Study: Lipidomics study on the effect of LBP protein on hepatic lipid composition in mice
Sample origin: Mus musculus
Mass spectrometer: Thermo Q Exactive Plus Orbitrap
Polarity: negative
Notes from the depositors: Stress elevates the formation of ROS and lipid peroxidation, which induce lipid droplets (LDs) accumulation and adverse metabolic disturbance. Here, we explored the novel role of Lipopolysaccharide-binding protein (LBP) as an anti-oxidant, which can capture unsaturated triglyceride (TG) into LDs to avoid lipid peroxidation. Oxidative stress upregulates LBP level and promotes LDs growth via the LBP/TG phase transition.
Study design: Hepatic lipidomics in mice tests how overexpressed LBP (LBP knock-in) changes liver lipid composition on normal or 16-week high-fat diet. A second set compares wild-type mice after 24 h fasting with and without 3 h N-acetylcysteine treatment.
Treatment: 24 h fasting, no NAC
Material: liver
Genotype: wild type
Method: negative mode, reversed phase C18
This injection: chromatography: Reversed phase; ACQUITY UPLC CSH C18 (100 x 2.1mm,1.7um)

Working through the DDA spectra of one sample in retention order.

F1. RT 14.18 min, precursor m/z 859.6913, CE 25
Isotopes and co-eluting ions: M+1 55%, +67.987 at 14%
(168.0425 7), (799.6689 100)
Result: Level 3: SM 42:1;O2 | C47H95N2O6P | [M+HCOO]-.
Peak assignments: 799.6689 C46H92N2O6P- | 168.0425 C4H11NO4P-

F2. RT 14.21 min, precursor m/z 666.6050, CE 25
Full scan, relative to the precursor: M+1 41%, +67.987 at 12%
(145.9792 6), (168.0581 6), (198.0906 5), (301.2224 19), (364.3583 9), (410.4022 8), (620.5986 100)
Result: Ion formula C41H80NO5-; adduct and structure open. Class: Sphingolipids. Confidence 0.97.
Peak assignments: 620.5986 C40H78NO3- | 364.3583 C24H46NO-

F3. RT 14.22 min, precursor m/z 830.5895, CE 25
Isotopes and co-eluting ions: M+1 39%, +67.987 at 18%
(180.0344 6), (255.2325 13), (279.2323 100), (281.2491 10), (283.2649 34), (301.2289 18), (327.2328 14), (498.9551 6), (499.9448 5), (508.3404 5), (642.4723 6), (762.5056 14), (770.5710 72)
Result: PC 18:0_18:2, C44H84NO8P, [M+HCOO]-; phosphatidylcholine by its class-specific fragments. Double-bond positions are not determined.
Peak assignments: 770.5710 C43H81NO8P- | 642.4723 C32H69NO9P- | 508.3404 C25H51NO7P- | 327.2328 C22H31O2- | 283.2649 C18H35O2- | 281.2491 C18H33O2- | 279.2323 C18H31O2- | 255.2325 C16H31O2-

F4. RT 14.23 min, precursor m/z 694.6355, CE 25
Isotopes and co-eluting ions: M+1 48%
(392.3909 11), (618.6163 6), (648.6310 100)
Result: Ion formula C43H84NO5-; adduct and structure open. Confidence 1.00.
Peak assignments: 648.6310 C42H82NO3-

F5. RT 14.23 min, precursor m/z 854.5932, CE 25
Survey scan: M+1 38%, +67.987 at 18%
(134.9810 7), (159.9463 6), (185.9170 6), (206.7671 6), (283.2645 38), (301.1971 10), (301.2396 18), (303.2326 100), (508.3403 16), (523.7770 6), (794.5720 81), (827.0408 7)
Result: phosphatidylcholine; PC 18:0_20:4; C46H84NO8P; [M+HCOO]-.
Peak assignments: 794.5720 C45H81NO8P- | 508.3403 C25H51NO7P- | 303.2326 C20H31O2- | 283.2645 C18H35O2-

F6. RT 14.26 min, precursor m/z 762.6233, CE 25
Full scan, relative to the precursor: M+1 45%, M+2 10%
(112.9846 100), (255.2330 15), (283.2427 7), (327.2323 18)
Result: Ion formula C44H85NNaO7-; adduct and structure open. This ion alone may not settle the call. Confidence 0.94.
Peak assignments: 327.2323 C22H31O2- | 283.2427 C21H31- | 255.2330 C16H31O2- | 112.9846 C2H2NaO4-

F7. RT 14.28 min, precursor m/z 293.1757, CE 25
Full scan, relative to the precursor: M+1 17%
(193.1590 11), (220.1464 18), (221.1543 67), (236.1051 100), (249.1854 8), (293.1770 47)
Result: Ion formula C17H25O4-; adduct and structure open. Confidence 1.00.
Peak assignments: 293.1770 precursor | 249.1854 C16H25O2- | 236.1051 C13H16O4-• | 221.1543 C14H21O2- | 220.1464 C14H20O2-• | 193.1590 C13H21O-

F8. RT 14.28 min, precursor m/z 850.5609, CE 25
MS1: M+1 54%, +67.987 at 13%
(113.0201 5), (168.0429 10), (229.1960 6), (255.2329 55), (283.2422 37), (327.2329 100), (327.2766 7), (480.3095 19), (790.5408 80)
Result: Lipid: PC 16:0_22:6 (C46H80NO8P, [M+HCOO]-).
Peak assignments: 790.5408 C45H77NO8P- | 480.3095 C23H47NO7P- | 327.2329 C22H31O2- | 283.2422 C21H31- | 255.2329 C16H31O2- | 229.1960 C17H25- | 168.0429 C4H11NO4P-

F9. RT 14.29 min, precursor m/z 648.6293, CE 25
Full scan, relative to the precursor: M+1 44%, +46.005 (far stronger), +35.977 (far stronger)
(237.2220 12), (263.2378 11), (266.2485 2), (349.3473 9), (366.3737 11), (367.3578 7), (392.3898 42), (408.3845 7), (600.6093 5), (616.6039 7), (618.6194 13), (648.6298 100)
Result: Cer 42:1;O2, C42H83NO3, [M-H]- (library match). Sum composition; the individual chains are not resolved.
Peak assignments: 648.6298 precursor | 616.6039 C41H78NO2- | 408.3845 C26H50NO2- | 392.3898 C26H50NO- | 367.3578 C24H47O2- | 366.3737 C24H48NO- | 349.3473 C24H45O- | 266.2485 C17H32NO- | 263.2378 C18H31O- | 237.2220 C16H29O-

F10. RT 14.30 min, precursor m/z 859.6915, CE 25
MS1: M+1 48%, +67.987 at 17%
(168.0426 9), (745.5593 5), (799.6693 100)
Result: Lipid: SM 42:1;O2 (C47H95N2O6P, [M+HCOO]-). Sum composition; the individual chains are not resolved.
Peak assignments: 799.6693 C46H92N2O6P- | 168.0426 C4H11NO4P-

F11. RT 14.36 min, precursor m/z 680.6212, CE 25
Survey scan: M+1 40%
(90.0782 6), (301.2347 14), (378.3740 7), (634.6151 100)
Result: Ion formula C42H82NO5-; adduct and structure open. Confidence 0.99.
Peak assignments: 634.6151 C41H80NO3- | 378.3740 C25H48NO-

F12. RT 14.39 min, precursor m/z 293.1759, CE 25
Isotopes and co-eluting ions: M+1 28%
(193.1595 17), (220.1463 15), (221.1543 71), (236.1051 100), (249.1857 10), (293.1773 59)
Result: Ion formula C17H25O4-; adduct and structure open. Confidence 1.00.
Peak assignments: 293.1773 precursor | 249.1857 C16H25O2- | 236.1051 C13H16O4-• | 221.1543 C14H21O2- | 220.1463 C14H20O2-• | 193.1595 C13H21O-

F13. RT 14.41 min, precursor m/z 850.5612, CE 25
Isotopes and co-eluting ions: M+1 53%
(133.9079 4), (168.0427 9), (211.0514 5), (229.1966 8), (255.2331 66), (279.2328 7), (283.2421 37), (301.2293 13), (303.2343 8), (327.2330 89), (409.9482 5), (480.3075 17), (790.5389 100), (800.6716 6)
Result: PC 16:0_22:6, C46H80NO8P, [M+HCOO]-; phosphatidylcholine by its class-specific fragments.
Peak assignments: 790.5389 C45H77NO8P- | 480.3075 C27H44O7-• | 327.2330 C22H31O2- | 283.2421 C21H31- | 279.2328 C18H31O2- | 255.2331 C16H31O2- | 229.1966 C17H25- | 168.0427 C4H11NO4P-

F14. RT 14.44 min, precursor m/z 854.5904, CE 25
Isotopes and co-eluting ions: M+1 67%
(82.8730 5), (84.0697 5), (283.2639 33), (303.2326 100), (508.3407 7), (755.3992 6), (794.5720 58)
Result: Fragments are those of a phosphatidylcholine. Mass fits PC 18:0_20:4, C46H84NO8P, as [M+HCOO]-.
Peak assignments: 794.5720 C45H81NO8P- | 508.3407 C25H51NO7P- | 303.2326 C20H31O2- | 283.2639 C18H35O2-

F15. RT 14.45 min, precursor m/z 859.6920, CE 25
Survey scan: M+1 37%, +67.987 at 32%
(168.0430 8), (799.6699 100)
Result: sphingomyelin; SM 42:1;O2; C47H95N2O6P; [M+HCOO]-. Sum composition; the individual chains are not resolved.
Peak assignments: 799.6699 C46H92N2O6P- | 168.0430 C4H11NO4P-

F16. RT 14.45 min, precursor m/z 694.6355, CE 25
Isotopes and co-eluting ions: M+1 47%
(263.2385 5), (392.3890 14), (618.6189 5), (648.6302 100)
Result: Ion formula C43H84NO5-; adduct and structure open. Confidence 1.00.
Peak assignments: 648.6302 C42H82NO3- | 618.6189 C41H80NO2- | 392.3890 C26H50NO- | 263.2385 C18H31O-

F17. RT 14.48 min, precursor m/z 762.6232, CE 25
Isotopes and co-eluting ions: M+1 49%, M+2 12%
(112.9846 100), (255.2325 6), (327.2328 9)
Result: Ion formula C44H85NNaO7-; adduct and structure open. This ion alone may not settle the call. Confidence 0.97.
Peak assignments: 327.2328 C22H31O2- | 255.2325 C16H31O2- | 112.9846 C2H2NaO4-

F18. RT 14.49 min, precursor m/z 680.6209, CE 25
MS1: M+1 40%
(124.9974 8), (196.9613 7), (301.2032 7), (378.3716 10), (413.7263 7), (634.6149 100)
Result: Ion formula C42H82NO5-; adduct and structure open. Class: Sphingolipids. Confidence 0.99.
Peak assignments: 634.6149 C41H80NO3-

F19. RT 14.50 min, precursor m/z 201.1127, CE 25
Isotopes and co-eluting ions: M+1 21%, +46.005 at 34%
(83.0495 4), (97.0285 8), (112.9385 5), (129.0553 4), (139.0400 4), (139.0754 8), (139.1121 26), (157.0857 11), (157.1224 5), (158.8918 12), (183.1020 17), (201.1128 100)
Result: Ion formula C10H17O4-; adduct and structure open. Confidence 0.92.
Peak assignments: 201.1128 precursor | 183.1020 C10H15O3- | 157.1224 C9H17O2- | 139.1121 C9H15O- | 139.0754 C8H11O2- | 139.0400 C7H7O3- | 129.0553 C6H9O3- | 97.0285 C5H5O2- | 83.0495 C5H7O-

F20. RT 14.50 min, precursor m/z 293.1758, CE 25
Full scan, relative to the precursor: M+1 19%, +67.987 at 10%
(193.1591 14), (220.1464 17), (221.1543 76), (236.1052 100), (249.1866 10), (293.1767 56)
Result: Ion formula C17H25O4-; adduct and structure open. Confidence 1.00.
Peak assignments: 293.1767 precursor | 249.1866 C16H25O2- | 236.1052 C13H16O4-• | 221.1543 C14H21O2- | 220.1464 C14H20O2-• | 193.1591 C13H21O-

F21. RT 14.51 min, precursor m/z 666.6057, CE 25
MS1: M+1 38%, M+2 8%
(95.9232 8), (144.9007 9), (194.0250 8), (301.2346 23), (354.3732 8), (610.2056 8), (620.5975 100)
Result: Ion formula C41H80NO5-; adduct and structure open. Confidence 0.97.
Peak assignments: 620.5975 C40H78NO3- | 354.3732 C23H48NO-

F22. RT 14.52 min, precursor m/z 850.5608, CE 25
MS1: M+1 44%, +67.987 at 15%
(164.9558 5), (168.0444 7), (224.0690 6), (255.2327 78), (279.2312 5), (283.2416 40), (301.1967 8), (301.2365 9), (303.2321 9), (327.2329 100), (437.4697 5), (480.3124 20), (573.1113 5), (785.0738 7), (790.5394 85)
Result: Level 3: PC 16:0_22:6 | C46H80NO8P | [M+HCOO]-.
Peak assignments: 790.5394 C45H77NO8P- | 480.3124 C30H42NO4- | 327.2329 C22H31O2- | 303.2321 C20H31O2- | 301.1967 C23H25- | 255.2327 C16H31O2- | 224.0690 C7H15NO5P- | 168.0444 C11H6NO-

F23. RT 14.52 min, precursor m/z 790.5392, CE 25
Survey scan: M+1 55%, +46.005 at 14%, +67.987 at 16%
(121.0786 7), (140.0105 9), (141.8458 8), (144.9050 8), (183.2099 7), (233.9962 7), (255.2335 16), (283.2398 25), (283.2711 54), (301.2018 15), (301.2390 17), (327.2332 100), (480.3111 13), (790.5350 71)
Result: Ion C45H77NO8P-, likely [M-H]- of C45H78NO8P; structure open. Confidence 0.98.
Peak assignments: 790.5350 precursor | 480.3111 C30H42NO4- | 327.2332 C22H31O2- | 301.2390 C17H33O4- | 301.2018 C16H29O5- | 255.2335 C16H31O2-

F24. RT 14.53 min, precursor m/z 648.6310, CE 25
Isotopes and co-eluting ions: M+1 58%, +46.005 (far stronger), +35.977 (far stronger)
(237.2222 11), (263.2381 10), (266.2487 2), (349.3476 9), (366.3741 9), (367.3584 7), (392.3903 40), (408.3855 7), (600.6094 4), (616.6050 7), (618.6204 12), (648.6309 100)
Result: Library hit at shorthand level: Cer 42:1;O2 | C42H83NO3 | [M-H]-.
Peak assignments: 648.6309 precursor | 408.3855 C26H50NO2- | 392.3903 C26H50NO- | 367.3584 C24H47O2- | 366.3741 C24H48NO- | 349.3476 C24H45O- | 266.2487 C17H32NO- | 263.2381 C18H31O- | 237.2222 C16H29O-

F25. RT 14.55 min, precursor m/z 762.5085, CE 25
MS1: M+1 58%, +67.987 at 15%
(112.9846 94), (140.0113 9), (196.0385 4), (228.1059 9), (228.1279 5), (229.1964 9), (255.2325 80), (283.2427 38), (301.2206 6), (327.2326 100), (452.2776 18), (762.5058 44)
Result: Level 3: PE 16:0_22:6 | C43H74NO8P | [M-H]-.
Peak assignments: 762.5058 precursor | 452.2776 C21H43NO7P- | 327.2326 C22H31O2- | 283.2427 C21H31- | 255.2325 C16H31O2- | 229.1964 C17H25- | 196.0385 C5H11NO5P- | 140.0113 C2H7NO4P-
